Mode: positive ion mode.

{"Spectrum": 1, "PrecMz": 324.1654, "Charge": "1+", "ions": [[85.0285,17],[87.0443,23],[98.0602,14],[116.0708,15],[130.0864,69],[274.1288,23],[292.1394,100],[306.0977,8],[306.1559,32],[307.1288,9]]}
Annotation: Likely formula C13H25NO8 ([M+H]+, ion C13H26NO8+). Estimated probability 0.94. Retention 0.9 min.
Peak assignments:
  m/z 85.0285 C4H5O2+
  m/z 87.0443 C4H7O2+
  m/z 98.0602 C5H8NO+
  m/z 116.0708 C5H10NO2+
  m/z 130.0864 C6H12NO2+
  m/z 274.1288 C12H20NO6+ (loss of CH6O2)
  m/z 292.1394 C12H22NO7+ (loss of CH4O)
  m/z 306.1559 C13H24NO7+ (loss of H2O)

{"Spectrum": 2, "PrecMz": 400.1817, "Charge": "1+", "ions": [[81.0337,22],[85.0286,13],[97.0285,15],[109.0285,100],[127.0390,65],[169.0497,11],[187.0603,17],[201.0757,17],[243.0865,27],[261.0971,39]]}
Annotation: Likely formula C15H26O11 ([M+NH4]+, ion C15H30NO11+). Estimated probability 0.99. Retention 0.7 min.
Peak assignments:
  m/z 81.0337 C5H5O+
  m/z 85.0286 C4H5O2+
  m/z 97.0285 C5H5O2+
  m/z 109.0285 C6H5O2+
  m/z 127.0390 C6H7O3+
  m/z 169.0497 C8H9O4+
  m/z 187.0603 C8H11O5+
  m/z 201.0757 C9H13O5+

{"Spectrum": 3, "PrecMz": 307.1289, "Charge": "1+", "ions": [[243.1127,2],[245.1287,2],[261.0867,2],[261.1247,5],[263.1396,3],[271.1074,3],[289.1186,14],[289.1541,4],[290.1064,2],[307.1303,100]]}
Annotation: The ion is C15H19N2O5+. Estimated probability 1.00. Retention 1.1 min.
Peak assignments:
  m/z 243.1127 C14H15N2O2+ (loss of CH2O2 + H2O)
  m/z 245.1287 C14H17N2O2+ (loss of CH2O3)
  m/z 261.0867 C13H13N2O4+ (loss of C2H6O)
  m/z 263.1396 C14H19N2O3+ (loss of CO2)
  m/z 271.1074 C15H15N2O3+ (loss of 2 H2O)
  m/z 289.1186 C15H17N2O4+ (loss of H2O)
  m/z 307.1303 C15H19N2O5+ precursor

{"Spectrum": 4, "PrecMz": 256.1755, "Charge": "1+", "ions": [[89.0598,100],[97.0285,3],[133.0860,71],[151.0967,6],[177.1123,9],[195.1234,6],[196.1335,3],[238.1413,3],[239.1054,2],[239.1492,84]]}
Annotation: Best structure, with high confidence: pentaethylene glycol, OCCOCCOCCOCCOCCO (C10H22O6, [M+NH4]+). Estimated probability 0.91. Retention 1.1 min.
Peak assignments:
  m/z 89.0598 C4H9O2+
  m/z 133.0860 C6H13O3+
  m/z 151.0967 C6H15O4+
  m/z 177.1123 C8H17O4+ (loss of C2H9NO2)
  m/z 195.1234 C8H19O5+ (loss of C2H7NO)
  m/z 239.1492 C10H23O6+ (loss of NH3)
Ranked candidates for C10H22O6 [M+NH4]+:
  pentaethylene glycol, OCCOCCOCCOCCOCCO: 0.91
  something else: 0.09

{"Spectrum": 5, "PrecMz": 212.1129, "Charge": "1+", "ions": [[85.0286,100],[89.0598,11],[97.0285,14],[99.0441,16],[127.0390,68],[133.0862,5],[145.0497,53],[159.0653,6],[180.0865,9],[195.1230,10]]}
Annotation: Likely formula C7H14O6 ([M+NH4]+, ion C7H18NO6+). Estimated probability 0.98. Retention 0.8 min.
Peak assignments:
  m/z 85.0286 C4H5O2+
  m/z 89.0598 C4H9O2+
  m/z 97.0285 C5H5O2+
  m/z 99.0441 C5H7O2+
  m/z 127.0390 C6H7O3+ (loss of CH11NO3)
  m/z 133.0862 C6H13O3+ (loss of CH5NO3)
  m/z 145.0497 C6H9O4+ (loss of CH9NO2)
  m/z 159.0653 C7H11O4+ (loss of 2 H2O + NH3)
  m/z 180.0865 C6H14NO5+ (loss of CH4O)

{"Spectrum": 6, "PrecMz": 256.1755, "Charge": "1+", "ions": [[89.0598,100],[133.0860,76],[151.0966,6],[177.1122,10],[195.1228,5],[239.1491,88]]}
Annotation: Best structure, with high confidence: pentaethylene glycol, OCCOCCOCCOCCOCCO (C10H22O6, [M+NH4]+). Estimated probability 0.91. Retention 0.7 min.
Peak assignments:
  m/z 89.0598 C4H9O2+
  m/z 133.0860 C6H13O3+
  m/z 151.0966 C6H15O4+
  m/z 177.1122 C8H17O4+ (loss of C2H9NO2)
  m/z 195.1228 C8H19O5+ (loss of C2H7NO)
  m/z 239.1491 C10H23O6+ (loss of NH3)
Ranked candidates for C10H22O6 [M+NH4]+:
  pentaethylene glycol, OCCOCCOCCOCCOCCO: 0.91
  something else: 0.09

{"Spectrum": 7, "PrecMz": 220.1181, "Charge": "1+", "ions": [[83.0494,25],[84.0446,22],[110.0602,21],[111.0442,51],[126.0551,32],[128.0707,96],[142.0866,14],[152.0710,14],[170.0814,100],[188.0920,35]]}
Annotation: Likely formula C9H17NO5 ([M+H]+, ion C9H18NO5+). Estimated probability 0.99. Retention 1.0 min.
Peak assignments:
  m/z 83.0494 C5H7O+
  m/z 84.0446 C4H6NO+
  m/z 110.0602 C6H8NO+
  m/z 111.0442 C6H7O2+
  m/z 126.0551 C6H8NO2+ (loss of C3H10O3)
  m/z 128.0707 C6H10NO2+ (loss of C3H8O3)
  m/z 142.0866 C7H12NO2+ (loss of C2H6O3)
  m/z 152.0710 C8H10NO2+ (loss of CH8O3)
  m/z 170.0814 C8H12NO3+ (loss of CH6O2)
  m/z 188.0920 C8H14NO4+ (loss of CH4O)

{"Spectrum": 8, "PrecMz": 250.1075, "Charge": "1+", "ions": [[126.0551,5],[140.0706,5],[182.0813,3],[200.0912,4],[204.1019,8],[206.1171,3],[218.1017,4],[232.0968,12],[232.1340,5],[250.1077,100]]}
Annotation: The ion is C13H16NO4+. Estimated probability 0.97. Retention 1.1 min.
Peak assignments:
  m/z 126.0551 C6H8NO2+
  m/z 140.0706 C7H10NO2+
  m/z 182.0813 C9H12NO3+ (loss of C4H4O)
  m/z 200.0912 C9H14NO4+ (loss of C4H2)
  m/z 204.1019 C12H14NO2+ (loss of CH2O2)
  m/z 206.1171 C12H16NO2+ (loss of CO2)
  m/z 232.0968 C13H14NO3+ (loss of H2O)
  m/z 250.1077 C13H16NO4+ precursor

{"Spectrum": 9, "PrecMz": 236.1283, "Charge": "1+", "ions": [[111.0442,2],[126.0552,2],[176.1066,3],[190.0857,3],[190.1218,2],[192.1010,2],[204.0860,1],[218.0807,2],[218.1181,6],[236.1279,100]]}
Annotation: The ion is C13H18NO3+. Estimated probability 1.00. Retention 1.0 min.
Peak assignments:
  m/z 111.0442 C6H7O2+
  m/z 126.0552 C6H8NO2+
  m/z 176.1066 C11H14NO+ (loss of C2H4O2)
  m/z 190.0857 C11H12NO2+ (loss of C2H6O)
  m/z 190.1218 C12H16NO+ (loss of CH2O2)
  m/z 218.1181 C13H16NO2+ (loss of H2O)
  m/z 236.1279 C13H18NO3+ precursor

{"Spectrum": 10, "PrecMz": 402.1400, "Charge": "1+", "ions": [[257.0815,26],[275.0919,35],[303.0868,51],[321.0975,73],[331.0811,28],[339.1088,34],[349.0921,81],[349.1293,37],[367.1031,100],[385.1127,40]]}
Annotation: Likely formula C17H20O10 ([M+NH4]+, ion C17H24NO10+). Estimated probability 0.98. Retention 0.8 min.
Peak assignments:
  m/z 257.0815 C15H13O4+
  m/z 275.0919 C15H15O5+
  m/z 303.0868 C16H15O6+ (loss of CH9NO4)
  m/z 321.0975 C16H17O7+ (loss of CH7NO3)
  m/z 331.0811 C17H15O7+ (loss of H9NO3)
  m/z 349.0921 C17H17O8+ (loss of 2 H2O + NH3)
  m/z 367.1031 C17H19O9+ (loss of H2O + NH3)
  m/z 385.1127 C17H21O10+ (loss of NH3)

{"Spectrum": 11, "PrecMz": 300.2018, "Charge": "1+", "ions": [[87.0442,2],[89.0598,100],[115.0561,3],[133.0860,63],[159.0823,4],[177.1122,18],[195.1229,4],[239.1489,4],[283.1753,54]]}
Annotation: Best structure, with high confidence: Hexaethylene glycol, OCCOCCOCCOCCOCCOCCO (C12H26O7, [M+NH4]+). Class: Organooxygen compounds. Estimated probability 0.95. Retention 0.7 min.
Peak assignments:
  m/z 89.0598 C4H9O2+
  m/z 133.0860 C6H13O3+
  m/z 195.1229 C8H19O5+
  m/z 283.1753 C12H27O7+ (loss of NH3)
Ranked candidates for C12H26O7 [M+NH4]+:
  Hexaethylene glycol, OCCOCCOCCOCCOCCOCCO: 0.95
  something else: 0.05

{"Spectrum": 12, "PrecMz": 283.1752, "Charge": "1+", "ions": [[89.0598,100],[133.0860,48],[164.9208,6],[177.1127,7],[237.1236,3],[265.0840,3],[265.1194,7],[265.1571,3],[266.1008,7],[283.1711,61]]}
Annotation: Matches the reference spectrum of Hexaethylene glycol. Formula C12H26O7, ion [M+H]+, structure OCCOCCOCCOCCOCCOCCO. Co-elutes with scan 11, which gives this ion as a fragment: possibly formed in the source. Retention 0.7 min.
Peak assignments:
  m/z 89.0598 C4H9O2+
  m/z 133.0860 C6H13O3+
  m/z 177.1127 C8H17O4+

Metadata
Source given for the study: Ocean Environmental Samples
MS platform: Q Exactive
This injection: method: Q Exactive LC-MS
Data set: 220420 PlumesBlooms EnvMetabOrbi
